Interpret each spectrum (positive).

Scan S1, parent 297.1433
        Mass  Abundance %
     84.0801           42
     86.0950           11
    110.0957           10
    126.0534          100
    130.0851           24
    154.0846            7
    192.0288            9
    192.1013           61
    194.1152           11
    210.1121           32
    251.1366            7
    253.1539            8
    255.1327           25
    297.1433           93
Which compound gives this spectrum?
C14H21N2O5+; most likely C14H20N2O5 as [M+H]+. No structure assigned. It comes off at 0.7 min.
Peak formulas, by exact mass: 84.0801: C5H10N+; 86.0950: C5H12N+; 110.0957: C7H12N+ loss of C7H9NO5; 126.0534: C6H8NO2+ loss of C8H13NO3; 130.0851: C6H12NO2+ loss of C8H9NO3; 154.0846: C8H12NO2+ loss of C6H9NO3; 192.1013: C11H14NO2+ loss of C3H7NO3; 194.1152: C11H16NO2+ loss of C3H5NO3; 210.1121: C11H16NO3+ loss of C3H5NO2; 251.1366: C13H19N2O3+ loss of CH2O2; 253.1539: C13H21N2O3+ loss of CO2; 255.1327: C12H19N2O4+ loss of C2H2O; 297.1433: precursor
Candidates for C14H20N2O5 [M+H]+, with the chance of each: CC(=O)NC(CCCCn1cc(O)c(=O)cc1C)C(=O)O (in silico): 0.09; CC(=O)NC(CCCCn1ccc(=O)c(O)c1C)C(=O)O (in silico): 0.05; something else: 0.86

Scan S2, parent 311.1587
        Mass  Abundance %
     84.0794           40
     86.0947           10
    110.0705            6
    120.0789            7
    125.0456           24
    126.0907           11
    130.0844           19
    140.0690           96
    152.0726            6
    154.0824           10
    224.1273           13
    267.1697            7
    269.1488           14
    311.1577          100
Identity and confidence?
C15H23N2O5+; most likely C15H22N2O5 as [M+H]+. No structure assigned. It comes off at 0.9 min.
Peak formulas, by exact mass: 84.0794: C5H10N+; 86.0947: C5H12N+; 120.0789: C8H10N+ loss of C7H13NO5; 126.0907: C7H12NO+ loss of C8H11NO4; 130.0844: C6H12NO2+ loss of C9H11NO3; 140.0690: C7H10NO2+ loss of C8H13NO3; 224.1273: C12H18NO3+ loss of C3H5NO2; 267.1697: C14H23N2O3+ loss of CO2; 269.1488: C13H21N2O4+ loss of C2H2O; 311.1577: precursor
Candidates for C15H22N2O5 [M+H]+, with the chance of each: COc1cn(CCCCC(NC(C)=O)C(=O)O)c(C)cc1=O (in silico): 0.07; CCc1c(O)c(=O)ccn1CCCCC(NC(C)=O)C(=O)O (in silico): 0.03; something else: 0.90

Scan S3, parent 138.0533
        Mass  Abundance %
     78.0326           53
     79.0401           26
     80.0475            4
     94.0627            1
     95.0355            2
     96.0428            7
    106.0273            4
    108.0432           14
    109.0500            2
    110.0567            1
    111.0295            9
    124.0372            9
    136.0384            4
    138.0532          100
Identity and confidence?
[M+H]+, C7H7NO2, COC(=O)c1cccnc1, Methyl nicotinate [level 2]. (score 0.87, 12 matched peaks). It comes off at 1.1 min.
Peak formulas, by exact mass: 78.0326: C5H4N+ loss of C2H4O2; 80.0475: C5H6N+ loss of C2H2O2; 94.0627: C6H8N+ loss of CO2; 106.0273: C6H4NO+ loss of CH4O; 108.0432: C6H6NO+ loss of CH2O; 124.0372: C6H6NO2+ loss of CH2; 138.0532: precursor

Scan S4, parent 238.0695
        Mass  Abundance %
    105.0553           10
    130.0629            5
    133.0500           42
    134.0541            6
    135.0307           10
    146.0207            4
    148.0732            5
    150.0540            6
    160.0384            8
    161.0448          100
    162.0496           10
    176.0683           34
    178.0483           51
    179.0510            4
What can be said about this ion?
C11H12NO5+; most likely C11H11NO5 as [M+H]+. No structure assigned. It comes off at 1.4 min.
Peak formulas, by exact mass: 130.0629: C9H8N+ loss of C2H4O5; 148.0732: C9H10NO+ loss of C2H2O4; 150.0540: C8H8NO2+ loss of C3H4O3; 160.0384: C9H6NO2+ loss of C2H6O3; 176.0683: C10H10NO2+ loss of CH2O3; 178.0483: C9H8NO3+ loss of C2H4O2

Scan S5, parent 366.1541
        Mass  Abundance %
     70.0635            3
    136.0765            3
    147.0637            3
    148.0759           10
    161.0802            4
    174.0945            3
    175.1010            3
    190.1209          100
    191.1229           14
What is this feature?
C18H24NO7+; most likely C18H23NO7 as [M+H]+. No structure assigned. It comes off at 1.8 min.
Peak formulas, by exact mass: 190.1209: C12H16NO+ loss of C6H8O6

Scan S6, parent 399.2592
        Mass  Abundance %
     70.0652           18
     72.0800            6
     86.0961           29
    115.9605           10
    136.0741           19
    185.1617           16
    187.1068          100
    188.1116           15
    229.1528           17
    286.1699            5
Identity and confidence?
C19H35N4O5+; most likely C19H34N4O5 as [M+H]+. No structure assigned. Class: Polypeptides. It comes off at 1.9 min.
Peak formulas, by exact mass: 70.0652: C4H8N+; 72.0800: C4H10N+; 86.0961: C5H12N+; 136.0741: C8H10NO+; 185.1617: C10H21N2O+; 187.1068: C8H15N2O3+; 229.1528: C11H21N2O3+ loss of C8H14N2O2
Candidates for C19H34N4O5 [M+H]+, with the chance of each: CC(C)CC(N)C(=O)NC(C(=O)N1CCCC1C(=O)NC(C)C(=O)O)C(C)C (in silico): 0.06; CCC(C)C(N)C(=O)NC(C(=O)N1CCCC1C(=O)NC(C)C(=O)O)C(C)C (in silico): 0.04; CCC(C)C(NC(=O)C(N)C(C)C)C(=O)N1CCCC1C(=O)NC(C)C(=O)O (in silico): 0.04; something else: 0.86

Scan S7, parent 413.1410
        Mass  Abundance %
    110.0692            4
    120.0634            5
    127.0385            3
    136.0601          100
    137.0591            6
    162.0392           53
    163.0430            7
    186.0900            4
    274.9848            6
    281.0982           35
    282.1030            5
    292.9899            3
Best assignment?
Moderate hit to N6-Threonylcarbamoyladenosine, CC(O)C(NC(=O)Nc1ncnc2c1ncn2C1OC(CO)C(O)C1O)C(=O)O; C15H20N6O8 as [M+H]+. The formula is firmer than the structure. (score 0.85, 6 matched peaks). It comes off at 2.1 min.
Peak formulas, by exact mass: 120.0634: C4H10NO3+; 137.0591: C8H9O2+

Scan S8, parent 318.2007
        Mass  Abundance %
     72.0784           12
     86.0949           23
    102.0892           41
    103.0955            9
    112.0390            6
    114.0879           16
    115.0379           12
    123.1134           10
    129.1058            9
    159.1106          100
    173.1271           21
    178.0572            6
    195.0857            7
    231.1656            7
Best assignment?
C14H28N3O5+; most likely C14H27N3O5 as [M+H]+. No structure assigned. Class: Carboxylic acids and derivatives. It comes off at 2.2 min.
Peak formulas, by exact mass: 86.0949: C5H12N+; 102.0892: C5H12NO+; 112.0390: C5H6NO2+; 115.0379: C5H7O3+; 159.1106: C7H15N2O2+ loss of C7H13NO3; 173.1271: C8H17N2O2+ loss of C6H11NO3
Candidates for C14H27N3O5 [M+H]+, with the chance of each: Ser-Val-Leu, CC(C)CC(NC(=O)C(NC(=O)C(N)CO)C(C)C)C(=O)O: 0.13; Ser-Val-Ile, CCC(C)C(NC(=O)C(NC(=O)C(N)CO)C(C)C)C(=O)O: 0.07; something else: 0.80

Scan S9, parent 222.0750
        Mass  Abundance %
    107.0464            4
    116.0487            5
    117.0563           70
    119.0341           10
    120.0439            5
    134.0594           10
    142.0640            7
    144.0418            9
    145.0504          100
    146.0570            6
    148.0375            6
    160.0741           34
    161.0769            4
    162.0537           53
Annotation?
C11H12NO4+; most likely C11H11NO4 as [M+H]+. No structure assigned. It comes off at 2.4 min.
Peak formulas, by exact mass: 116.0487: C8H6N+ loss of C3H6O4; 119.0341: C4H7O4+ loss of C7H5N; 120.0439: C7H6NO+ loss of C4H6O3; 134.0594: C8H8NO+ loss of C3H4O3; 142.0640: C10H8N+ loss of CH4O4; 144.0418: C9H6NO+ loss of C2H6O3; 146.0570: C9H8NO+ loss of C2H4O3; 148.0375: C8H6NO2+ loss of C3H6O2; 160.0741: C10H10NO+ loss of CH2O3; 162.0537: C9H8NO2+ loss of C2H4O2

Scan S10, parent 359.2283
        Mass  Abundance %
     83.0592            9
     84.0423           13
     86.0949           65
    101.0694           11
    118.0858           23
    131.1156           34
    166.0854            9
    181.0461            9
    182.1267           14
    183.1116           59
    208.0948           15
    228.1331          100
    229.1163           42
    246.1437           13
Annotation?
C16H31N4O5+; most likely C16H30N4O5 as [M+H]+. No structure assigned. Class: Carboxylic acids and derivatives. It comes off at 2.5 min.
Peak formulas, by exact mass: 83.0592: C4H7N2+; 86.0949: C5H12N+; 101.0694: C4H9N2O+; 118.0858: C5H12NO2+; 131.1156: C6H15N2O+; 166.0854: C9H12NO2+ loss of C7H19N3O3; 182.1267: C9H16N3O+ loss of C7H15NO4; 183.1116: C9H15N2O2+ loss of C7H16N2O3; 228.1331: C10H18N3O3+ loss of C6H13NO2; 229.1163: C10H17N2O4+ loss of C6H14N2O; 246.1437: C10H20N3O4+ loss of C6H11NO
Candidates for C16H30N4O5 [M+H]+, with the chance of each: Ile-Gln-Val, CCC(C)C(N)C(=O)NC(CCC(N)=O)C(=O)NC(C(=O)O)C(C)C: 0.19; Leu-Gln-Val, CC(C)CC(N)C(=O)NC(CCC(N)=O)C(=O)NC(C(=O)O)C(C)C: 0.09; something else: 0.72

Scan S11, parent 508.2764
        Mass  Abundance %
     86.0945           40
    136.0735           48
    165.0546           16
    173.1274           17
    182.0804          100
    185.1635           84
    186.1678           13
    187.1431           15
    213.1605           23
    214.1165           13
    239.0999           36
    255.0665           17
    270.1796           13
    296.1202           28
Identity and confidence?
C24H38N5O7+; most likely C24H37N5O7 as [M+H]+. No structure assigned. Class: Polypeptides. It comes off at 2.6 min.
Peak formulas, by exact mass: 86.0945: C5H12N+; 136.0735: C8H10NO+; 173.1274: C8H17N2O2+; 182.0804: C9H12NO3+; 185.1635: C10H21N2O+; 187.1431: C9H19N2O2+; 213.1605: C16H21+; 214.1165: C9H16N3O3+; 239.0999: C11H15N2O4+; 270.1796: C13H24N3O3+; 296.1202: C13H18N3O5+
Candidates for C24H37N5O7 [M+H]+, with the chance of each: CC(C)CC(N)C(=O)NC(C(=O)NCC(=O)NCC(=O)NC(Cc1ccc(O)cc1)C(=O)O)C(C)C (in silico): 0.08; CCC(C)C(N)C(=O)NC(C(=O)NCC(=O)NCC(=O)NC(Cc1ccc(O)cc1)C(=O)O)C(C)C (in silico): 0.03; something else: 0.89

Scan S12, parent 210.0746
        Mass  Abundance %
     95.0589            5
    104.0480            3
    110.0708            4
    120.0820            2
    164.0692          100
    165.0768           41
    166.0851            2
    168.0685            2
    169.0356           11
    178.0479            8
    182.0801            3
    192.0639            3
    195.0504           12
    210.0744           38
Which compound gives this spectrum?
C10H12NO4+; most likely C10H11NO4 as [M+H]+. No structure assigned. It comes off at 2.8 min.
Peak formulas, by exact mass: 164.0692: C9H10NO2+ loss of CH2O2; 178.0479: C9H8NO3+ loss of CH4O; 210.0744: precursor

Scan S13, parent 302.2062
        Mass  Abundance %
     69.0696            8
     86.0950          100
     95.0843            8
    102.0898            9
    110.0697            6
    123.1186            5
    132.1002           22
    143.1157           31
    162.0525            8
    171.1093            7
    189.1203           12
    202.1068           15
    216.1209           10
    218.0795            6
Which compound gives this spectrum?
C14H28N3O4+; most likely C14H27N3O4 as [M+H]+. No structure assigned. It comes off at 2.9 min.
Peak formulas, by exact mass: 69.0696: C5H9+; 86.0950: C5H12N+; 95.0843: C7H11+; 102.0898: C5H12NO+; 110.0697: C5H8N3+ loss of C9H20O4; 132.1002: C6H14NO2+ loss of C8H14N2O2; 143.1157: C7H15N2O+ loss of C7H13NO3; 162.0525: C9H8NO2+ loss of C5H20N2O2; 189.1203: C8H17N2O3+ loss of C6H11NO; 202.1068: C9H16NO4+ loss of C5H12N2; 216.1209: C10H18NO4+ loss of C4H10N2

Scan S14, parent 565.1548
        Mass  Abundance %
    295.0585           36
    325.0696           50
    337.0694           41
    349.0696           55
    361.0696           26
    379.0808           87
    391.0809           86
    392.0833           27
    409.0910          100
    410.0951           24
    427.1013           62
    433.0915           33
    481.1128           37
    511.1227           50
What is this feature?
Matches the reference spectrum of Isoschaftoside. Formula C26H28O14, ion [M+H]+, structure O=c1cc(-c2ccc(O)cc2)oc2c(C3OC(CO)C(O)C(O)C3O)c(O)c(C3OCC(O)C(O)C3O)c(O)c12. It comes off at 3.0 min.
Peak formulas, by exact mass: 295.0585: C17H11O5+; 325.0696: C18H13O6+; 337.0694: C19H13O6+; 349.0696: C13H17O11+; 361.0696: C14H17O11+; 379.0808: C14H19O12+ loss of C12H10O2; 391.0809: C15H19O12+ loss of C11H10O2; 409.0910: C15H21O13+ loss of C11H8O; 481.1128: C25H21O10+ loss of CH8O4; 511.1227: C26H23O11+ loss of 3 H2O

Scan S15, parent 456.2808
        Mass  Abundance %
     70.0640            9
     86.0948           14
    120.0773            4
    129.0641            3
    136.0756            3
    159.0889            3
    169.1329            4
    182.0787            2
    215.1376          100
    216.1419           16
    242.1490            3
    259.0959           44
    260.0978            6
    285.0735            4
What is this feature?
C21H38N5O6+; most likely C21H37N5O6 as [M+H]+. No structure assigned. It comes off at 3.1 min.
Peak formulas, by exact mass: 70.0640: C4H8N+; 86.0948: C5H12N+; 215.1376: C10H19N2O3+

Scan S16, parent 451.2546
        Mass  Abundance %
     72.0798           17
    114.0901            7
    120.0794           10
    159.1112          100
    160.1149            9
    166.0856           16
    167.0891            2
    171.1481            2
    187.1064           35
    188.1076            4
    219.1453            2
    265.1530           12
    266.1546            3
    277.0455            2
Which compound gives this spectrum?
C22H35N4O6+; most likely C22H34N4O6 as [M+H]+. No structure assigned. It comes off at 3.2 min.
Peak formulas, by exact mass: 72.0798: C4H10N+; 114.0901: C6H12NO+; 120.0794: C8H10N+; 159.1112: C7H15N2O2+; 166.0856: C9H12NO2+; 187.1064: C8H15N2O3+; 265.1530: C14H21N2O3+ loss of C8H14N2O3
Candidates for C22H34N4O6 [M+H]+, with the chance of each: CC(C)C(NC(=O)C(N)CO)C(=O)NC(C(=O)NC(Cc1ccccc1)C(=O)O)C(C)C (in silico): 0.22; something else: 0.78

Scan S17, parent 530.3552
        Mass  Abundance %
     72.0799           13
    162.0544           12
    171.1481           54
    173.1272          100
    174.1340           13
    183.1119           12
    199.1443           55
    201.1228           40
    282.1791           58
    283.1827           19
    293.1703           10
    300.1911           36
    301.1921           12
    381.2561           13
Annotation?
C25H48N5O7+; most likely C25H47N5O7 as [M+H]+. No structure assigned. It comes off at 3.3 min.
Peak formulas, by exact mass: 72.0799: C4H10N+; 162.0544: C9H8NO2+; 171.1481: C9H19N2O+; 173.1272: C8H17N2O2+; 174.1340: C6H16N5O+; 183.1119: C9H15N2O2+; 199.1443: C15H19+; 201.1228: C9H17N2O3+; 282.1791: C14H24N3O3+; 300.1911: C14H26N3O4+
Candidates for C25H47N5O7 [M+H]+, with the chance of each: CC(C)CC(NC(=O)C(NC(=O)C(NC(=O)C(NC(=O)C(N)C(C)C)C(C)C)C(C)O)C(C)C)C(=O)O (in silico): 0.08; CCC(C)C(NC(=O)C(NC(=O)C(NC(=O)C(NC(=O)C(N)C(C)C)C(C)C)C(C)O)C(C)C)C(=O)O (in silico): 0.04; something else: 0.88

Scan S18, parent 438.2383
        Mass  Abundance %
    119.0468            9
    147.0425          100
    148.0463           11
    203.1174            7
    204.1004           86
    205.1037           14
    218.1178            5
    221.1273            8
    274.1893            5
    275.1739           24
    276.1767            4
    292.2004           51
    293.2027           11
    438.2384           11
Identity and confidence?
Neutral formula C25H31N3O4 ([M+H]+); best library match Dicoumaroyl Spermidine, SMILES O=C(C=Cc1ccc(O)cc1)NCCCCNCCCNC(=O)C=Cc1ccc(O)cc1. It comes off at 3.3 min.
Peak formulas, by exact mass: 147.0425: C9H7O2+ coumaroyl acylium; 203.1174: C12H15N2O+; 204.1004: C12H14NO2+; 221.1273: C12H17N2O2+; 274.1893: C16H24N3O+ loss of C9H8O3; 275.1739: C16H23N2O2+ loss of C9H9NO2; 438.2384: precursor

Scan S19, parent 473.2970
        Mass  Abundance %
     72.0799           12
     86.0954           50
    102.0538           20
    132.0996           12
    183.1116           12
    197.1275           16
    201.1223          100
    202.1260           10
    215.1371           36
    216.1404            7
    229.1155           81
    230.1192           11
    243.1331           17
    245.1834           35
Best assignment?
C22H41N4O7+; most likely C22H40N4O7 as [M+H]+. No structure assigned. It comes off at 3.3 min.
Peak formulas, by exact mass: 72.0799: C4H10N+; 86.0954: C5H12N+; 102.0538: C4H8NO2+; 132.0996: C6H14NO2+; 183.1116: C9H15N2O2+; 197.1275: C10H17N2O2+; 201.1223: C9H17N2O3+; 215.1371: C10H19N2O3+; 229.1155: C10H17N2O4+; 243.1331: C11H19N2O4+; 245.1834: C12H25N2O3+

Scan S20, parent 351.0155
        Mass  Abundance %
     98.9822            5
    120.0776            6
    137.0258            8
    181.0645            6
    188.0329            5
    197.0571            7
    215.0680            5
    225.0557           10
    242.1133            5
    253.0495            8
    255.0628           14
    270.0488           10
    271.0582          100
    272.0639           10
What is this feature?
The ion is C15H11O8S+. It comes off at 3.4 min.
Peak formulas, by exact mass: 181.0645: C13H9O+ loss of C2H2O7S; 197.0571: C13H9O2+ loss of C2H2O6S; 215.0680: C13H11O3+ loss of C2O5S; 253.0495: C15H9O4+ loss of H2O4S; 255.0628: C15H11O4+ loss of O4S; 271.0582: C15H11O5+ loss of SO3

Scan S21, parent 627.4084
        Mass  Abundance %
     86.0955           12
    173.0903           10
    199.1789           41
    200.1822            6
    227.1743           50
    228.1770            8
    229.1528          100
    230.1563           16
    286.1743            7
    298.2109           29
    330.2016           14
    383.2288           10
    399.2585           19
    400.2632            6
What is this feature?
C30H55N6O8+; most likely C30H54N6O8 as [M+H]+. No structure assigned. Class: Polypeptides. It comes off at 3.4 min.
Peak formulas, by exact mass: 86.0955: C5H12N+; 173.0903: C7H13N2O3+; 199.1789: C11H23N2O+; 227.1743: C12H23N2O2+; 229.1528: C11H21N2O3+; 286.1743: C13H24N3O4+; 383.2288: C18H31N4O5+; 399.2585: C19H35N4O5+

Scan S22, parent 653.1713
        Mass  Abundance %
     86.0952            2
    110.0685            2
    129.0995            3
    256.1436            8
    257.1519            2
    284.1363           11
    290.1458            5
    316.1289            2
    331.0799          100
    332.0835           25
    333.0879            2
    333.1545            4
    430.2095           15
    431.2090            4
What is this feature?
The ion is C29H33O17+. It comes off at 3.6 min.
Peak formulas, by exact mass: 331.0799: C17H15O7+

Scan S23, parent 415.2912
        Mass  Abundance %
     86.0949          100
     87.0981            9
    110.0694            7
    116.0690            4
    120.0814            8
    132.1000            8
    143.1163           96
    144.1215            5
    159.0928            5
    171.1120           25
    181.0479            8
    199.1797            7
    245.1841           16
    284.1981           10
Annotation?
C20H39N4O5+; most likely C20H38N4O5 as [M+H]+. No structure assigned. It comes off at 3.6 min.
Peak formulas, by exact mass: 86.0949: C5H12N+; 110.0694: C5H8N3+; 116.0690: C5H10NO2+; 132.1000: C6H14NO2+; 143.1163: C7H15N2O+; 171.1120: C8H15N2O2+; 199.1797: C11H23N2O+; 245.1841: C12H25N2O3+ loss of C8H14N2O2; 284.1981: C19H26NO+ loss of CH13N3O4

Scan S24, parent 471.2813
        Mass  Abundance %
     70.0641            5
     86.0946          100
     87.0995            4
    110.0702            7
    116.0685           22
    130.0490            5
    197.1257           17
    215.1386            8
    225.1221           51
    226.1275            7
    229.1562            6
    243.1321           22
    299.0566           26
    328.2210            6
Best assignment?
C22H39N4O7+; most likely C22H38N4O7 as [M+H]+. No structure assigned. It comes off at 3.6 min.
Peak formulas, by exact mass: 70.0641: C4H8N+; 86.0946: C5H12N+; 110.0702: C5H8N3+; 116.0685: C5H10NO2+; 130.0490: C5H8NO3+; 197.1257: C10H17N2O2+; 215.1386: C10H19N2O3+; 225.1221: C11H17N2O3+; 229.1562: C16H21O+; 243.1321: C11H19N2O4+

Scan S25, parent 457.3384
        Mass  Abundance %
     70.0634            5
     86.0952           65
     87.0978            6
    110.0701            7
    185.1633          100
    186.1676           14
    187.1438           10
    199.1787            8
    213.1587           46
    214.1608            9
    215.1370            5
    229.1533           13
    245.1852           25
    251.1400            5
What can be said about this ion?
C23H45N4O5+; most likely C23H44N4O5 as [M+H]+. No structure assigned. It comes off at 3.7 min.
Peak formulas, by exact mass: 70.0634: C4H8N+; 86.0952: C5H12N+; 110.0701: C5H8N3+; 185.1633: C10H21N2O+; 187.1438: C9H19N2O2+; 199.1787: C11H23N2O+; 213.1587: C11H21N2O2+; 215.1370: C10H19N2O3+; 229.1533: C11H21N2O3+; 251.1400: C18H19O+

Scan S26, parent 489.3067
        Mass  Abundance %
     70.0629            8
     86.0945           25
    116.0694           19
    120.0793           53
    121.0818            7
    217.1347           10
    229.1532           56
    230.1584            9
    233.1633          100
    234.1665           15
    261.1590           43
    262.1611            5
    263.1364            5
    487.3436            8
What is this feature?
C26H41N4O5+; most likely C26H40N4O5 as [M+H]+. No structure assigned. Class: Polypeptides. It comes off at 3.8 min.
Peak formulas, by exact mass: 70.0629: C4H8N+; 86.0945: C5H12N+; 116.0694: C5H10NO2+; 120.0793: C8H10N+; 229.1532: C11H21N2O3+; 233.1633: C14H21N2O+; 263.1364: C14H19N2O3+

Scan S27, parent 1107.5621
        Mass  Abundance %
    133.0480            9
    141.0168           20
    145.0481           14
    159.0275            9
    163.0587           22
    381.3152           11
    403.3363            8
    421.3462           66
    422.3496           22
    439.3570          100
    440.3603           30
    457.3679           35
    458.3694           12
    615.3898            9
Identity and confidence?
C53H86O24, [M+H]+: CC1(C)CC2C3=CCC4C5(C)CCC(OC6OC(C(=O)O)C(O)C(O)C6OC6OC(CO)C(O)C(O)C6O)C(C)(CO)C5CCC4(C)C3(C)CCC2(C)C(OC2OCC(O)C(OC3OC(CO)C(O)C(O)C3O)C2O)C1O or an isomer (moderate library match). It comes off at 4.0 min.
Peak formulas, by exact mass: 141.0168: C6H5O4+; 145.0481: C6H9O4+; 159.0275: C6H7O5+; 163.0587: C6H11O5+; 381.3152: C27H41O+; 403.3363: C23H47O5+; 439.3570: C30H47O2+; 615.3898: C29H59O13+

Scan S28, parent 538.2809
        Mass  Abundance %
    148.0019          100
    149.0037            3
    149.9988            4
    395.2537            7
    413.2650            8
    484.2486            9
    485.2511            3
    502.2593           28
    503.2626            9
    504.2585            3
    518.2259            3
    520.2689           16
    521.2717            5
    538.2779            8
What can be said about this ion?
Level 2: Taurocholic acid | C26H45NO7S | [M+Na]+ | CC(CCC(=O)NCCS(=O)(=O)O)C1CCC2C3C(O)CC4CC(O)CCC4(C)C3CC(O)C12C The isomer taurohyocholic acid (CC(CCC(=O)NCCS(=O)(=O)O)C1CCC2C3C(O)C(O)C4CC(O)CCC4(C)C3CCC12C) fits about as well. It comes off at 4.1 min.
Peak formulas, by exact mass: 520.2689: C26H43NNaO6S+ loss of H2O; 538.2779: precursor

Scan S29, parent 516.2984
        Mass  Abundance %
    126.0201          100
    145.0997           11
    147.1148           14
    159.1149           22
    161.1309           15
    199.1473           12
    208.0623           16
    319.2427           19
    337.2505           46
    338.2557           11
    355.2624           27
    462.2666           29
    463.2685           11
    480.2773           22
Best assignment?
taurohyocholic acid, C26H45NO7S, [M+H]+, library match (level 2). SMILES CC(CCC(=O)NCCS(=O)(=O)O)C1CCC2C3C(O)C(O)C4CC(O)CCC4(C)C3CCC12C. It comes off at 4.1 min.
Peak formulas, by exact mass: 126.0201: C2H8NO3S+; 145.0997: C11H13+; 147.1148: C11H15+; 159.1149: C12H15+; 161.1309: C12H17+; 199.1473: C15H19+; 208.0623: C7H14NO4S+; 462.2666: C26H40NO4S+ loss of 3 H2O; 480.2773: C26H42NO5S+ loss of 2 H2O

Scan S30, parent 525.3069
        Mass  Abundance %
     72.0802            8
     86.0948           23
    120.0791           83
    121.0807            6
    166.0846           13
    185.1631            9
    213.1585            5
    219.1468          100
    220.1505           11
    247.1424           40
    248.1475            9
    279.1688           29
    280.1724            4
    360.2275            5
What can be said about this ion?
C29H41N4O5+; most likely C29H40N4O5 as [M+H]+. No structure assigned. Class: Polypeptides. It comes off at 4.2 min.
Peak formulas, by exact mass: 72.0802: C4H10N+; 86.0948: C5H12N+; 120.0791: C8H10N+; 166.0846: C9H12NO2+; 185.1631: C10H21N2O+; 213.1585: C11H21N2O2+; 219.1468: C13H19N2O+; 247.1424: C14H19N2O2+; 279.1688: C15H23N2O3+
Candidates for C29H40N4O5 [M+H]+, with the chance of each: CC(C)CC(NC(=O)C(NC(=O)C(N)Cc1ccccc1)C(C)C)C(=O)NC(Cc1ccccc1)C(=O)O (in silico): 0.18; CCC(C)C(NC(=O)C(NC(=O)C(N)Cc1ccccc1)C(C)C)C(=O)NC(Cc1ccccc1)C(=O)O (in silico): 0.05; something else: 0.77

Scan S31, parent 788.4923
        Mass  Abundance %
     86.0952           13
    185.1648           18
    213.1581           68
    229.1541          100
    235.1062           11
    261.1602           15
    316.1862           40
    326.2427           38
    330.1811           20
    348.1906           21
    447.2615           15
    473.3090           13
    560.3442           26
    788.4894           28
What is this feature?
C40H66N7O9+; most likely C40H65N7O9 as [M+H]+. No structure assigned. It comes off at 4.2 min.
Peak formulas, by exact mass: 86.0952: C5H12N+; 185.1648: C10H21N2O+; 213.1581: C11H21N2O2+; 229.1541: C11H21N2O3+; 235.1062: C12H15N2O3+; 261.1602: C20H21+; 788.4894: precursor

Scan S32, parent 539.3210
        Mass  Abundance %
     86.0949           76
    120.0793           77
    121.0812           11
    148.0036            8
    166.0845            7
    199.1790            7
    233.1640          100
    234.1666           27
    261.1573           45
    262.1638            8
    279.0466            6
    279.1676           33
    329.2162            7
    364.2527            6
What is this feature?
C30H43N4O5+; most likely C30H42N4O5 as [M+H]+. No structure assigned. It comes off at 4.2 min.
Peak formulas, by exact mass: 86.0949: C5H12N+; 120.0793: C8H10N+; 166.0845: C9H12NO2+; 199.1790: C11H23N2O+; 233.1640: C14H21N2O+; 261.1573: C15H21N2O2+; 262.1638: C12H24NO5+; 279.1676: C15H23N2O3+; 364.2527: C20H34N3O3+ loss of C10H9NO2

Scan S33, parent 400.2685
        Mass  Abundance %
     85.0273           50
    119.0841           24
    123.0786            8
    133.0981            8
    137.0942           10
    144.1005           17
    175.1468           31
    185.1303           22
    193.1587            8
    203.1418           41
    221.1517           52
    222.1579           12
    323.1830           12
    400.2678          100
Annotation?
acylcarnitine; CAR 14:2;O2; C21H37NO6; [M+H]+. Only the carbons, unsaturation and extra oxygens of the chain are known. It comes off at 4.4 min.
Peak formulas, by exact mass: 85.0273: C4H5O2+; 119.0841: C9H11+; 123.0786: C8H11O+; 137.0942: C9H13O+; 144.1005: C7H14NO2+; 175.1468: C13H19+; 185.1303: C14H17+; 203.1418: C14H19O+ loss of C7H19NO5; 221.1517: C14H21O2+ loss of C7H17NO4; 323.1830: C18H27O5+ loss of C3H11NO; 400.2678: precursor

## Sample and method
Sample origin: Mus musculus
Acquired on: maXis
Study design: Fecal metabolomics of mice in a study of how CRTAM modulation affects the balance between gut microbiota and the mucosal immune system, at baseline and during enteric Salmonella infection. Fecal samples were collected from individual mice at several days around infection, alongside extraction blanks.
This injection: material: feces; method: C18 reverse phase, positive ESI, Bruker maXis Impact; treatment: Salmonella infection; time: day 0; health: healthy; extract: 50% methanol; sex: female
Study: SEED - Mouse Fecal Samples
